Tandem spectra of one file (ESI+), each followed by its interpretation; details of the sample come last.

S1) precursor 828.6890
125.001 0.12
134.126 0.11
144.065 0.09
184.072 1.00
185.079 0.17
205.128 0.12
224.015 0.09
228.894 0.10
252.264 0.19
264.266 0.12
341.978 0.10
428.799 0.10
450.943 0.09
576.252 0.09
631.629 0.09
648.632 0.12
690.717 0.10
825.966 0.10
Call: ether phosphatidylcholine; PC O-40:2; C48H94NO7P; [M+H]+. Eluted at 447 s.
Peak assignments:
648.632 C42H82NO3+ (loss of C6H13O4P)
264.266 C18H34N+
185.079 C9H13O4+
144.065 C6H10NO3+
125.001 C2H6O4P+

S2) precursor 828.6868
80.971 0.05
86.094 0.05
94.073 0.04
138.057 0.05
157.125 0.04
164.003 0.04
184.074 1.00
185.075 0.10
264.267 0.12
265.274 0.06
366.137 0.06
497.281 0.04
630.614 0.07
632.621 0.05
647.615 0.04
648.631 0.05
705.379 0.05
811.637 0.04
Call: Level 3: PC O-40:2 | C48H94NO7P | [M+H]+. Sum composition; the individual chains are not resolved. Eluted at 507 s.
Peak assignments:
648.631 C42H82NO3+ (loss of C6H13O4P)
264.267 C18H34N+

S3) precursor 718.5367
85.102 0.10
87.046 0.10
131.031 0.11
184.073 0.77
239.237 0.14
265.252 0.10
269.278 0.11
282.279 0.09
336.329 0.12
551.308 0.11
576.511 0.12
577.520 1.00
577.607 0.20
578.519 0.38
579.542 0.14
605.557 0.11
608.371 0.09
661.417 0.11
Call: Composition C39H77NO8P+; not identified further. Class: Glycerophospholipids. Eluted at 614 s.
Peak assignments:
577.520 C37H69O4+ (loss of C2H8NO4P)
576.511 C33H71NO4P+ (loss of C6H6O4)
336.329 C22H42NO+
282.279 C18H36NO+
265.252 C18H33O+
239.237 C16H31O+
85.102 C6H13+

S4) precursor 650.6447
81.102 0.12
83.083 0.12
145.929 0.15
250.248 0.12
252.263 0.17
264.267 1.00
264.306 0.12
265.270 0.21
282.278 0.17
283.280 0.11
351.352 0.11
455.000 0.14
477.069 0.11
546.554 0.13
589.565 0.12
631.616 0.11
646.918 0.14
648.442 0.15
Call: Level 3: Cer 18:1;O2/24:0 | C42H83NO3 | [M+H]+. Double-bond positions are not determined. Eluted at 621 s.
Peak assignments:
282.278 C18H36NO+
264.267 C18H34N+

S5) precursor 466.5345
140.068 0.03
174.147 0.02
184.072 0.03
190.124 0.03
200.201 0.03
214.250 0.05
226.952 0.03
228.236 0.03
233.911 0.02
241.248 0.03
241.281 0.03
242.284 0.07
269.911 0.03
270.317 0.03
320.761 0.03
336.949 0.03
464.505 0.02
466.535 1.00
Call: Unassigned. Eluted at 625 s.

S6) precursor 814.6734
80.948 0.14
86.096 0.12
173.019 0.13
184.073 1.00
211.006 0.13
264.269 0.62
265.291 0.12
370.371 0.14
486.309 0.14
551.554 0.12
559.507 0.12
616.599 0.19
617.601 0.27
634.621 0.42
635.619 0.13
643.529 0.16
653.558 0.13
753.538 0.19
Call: Level 4: C47H93NO7P+. Eluted at 632 s.
Peak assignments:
559.507 C37H67O3+
370.371 C23H48NO2+
265.291 C19H37+
264.269 C18H34N+
86.096 C5H12N+

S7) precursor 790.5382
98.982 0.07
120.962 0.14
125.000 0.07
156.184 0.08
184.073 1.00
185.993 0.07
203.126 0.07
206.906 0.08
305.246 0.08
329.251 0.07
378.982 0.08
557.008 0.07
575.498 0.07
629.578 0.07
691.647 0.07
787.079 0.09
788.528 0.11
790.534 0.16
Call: Tentative composition C45H77NO8P+. Class: Glycerophospholipids. Eluted at 666 s.
Peak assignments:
790.534 C45H77NO8P+ (precursor)
305.246 C20H33O2+
125.000 C2H6O4P+

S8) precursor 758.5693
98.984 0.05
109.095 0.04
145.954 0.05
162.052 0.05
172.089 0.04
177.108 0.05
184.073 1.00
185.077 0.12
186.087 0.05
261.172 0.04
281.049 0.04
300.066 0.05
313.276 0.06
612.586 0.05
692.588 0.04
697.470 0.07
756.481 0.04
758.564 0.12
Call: Lipid: PC 34:2 (C42H80NO8P, [M+H]+). Only the total of carbons and double bonds is known. Eluted at 708 s.
Peak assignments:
758.564 C42H81NO8P+ (precursor)
313.276 C19H37O3+
98.984 H4O4P+

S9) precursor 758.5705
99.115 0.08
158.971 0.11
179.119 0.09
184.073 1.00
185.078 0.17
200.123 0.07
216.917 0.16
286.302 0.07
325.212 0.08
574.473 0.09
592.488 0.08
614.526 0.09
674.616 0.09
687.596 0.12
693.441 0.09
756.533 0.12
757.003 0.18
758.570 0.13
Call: [M+H]+ of PC 34:2, C42H80NO8P (rule-based lipid annotation). Sum composition; the individual chains are not resolved. Eluted at 774 s.
Peak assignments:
758.570 C42H81NO8P+ (precursor)
614.526 C36H73NO4P+ (loss of C6H8O4)
592.488 C36H67NO3P+ (loss of C6H14O5)
325.212 C15H34O5P+

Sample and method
Instrument: maXis
Preparation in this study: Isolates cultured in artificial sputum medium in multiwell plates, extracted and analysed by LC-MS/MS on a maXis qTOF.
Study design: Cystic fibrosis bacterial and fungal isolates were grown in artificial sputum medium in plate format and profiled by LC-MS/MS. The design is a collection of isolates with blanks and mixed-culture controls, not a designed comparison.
Run type: pooled QC
Project: CF Strains ASM Media
MassIVE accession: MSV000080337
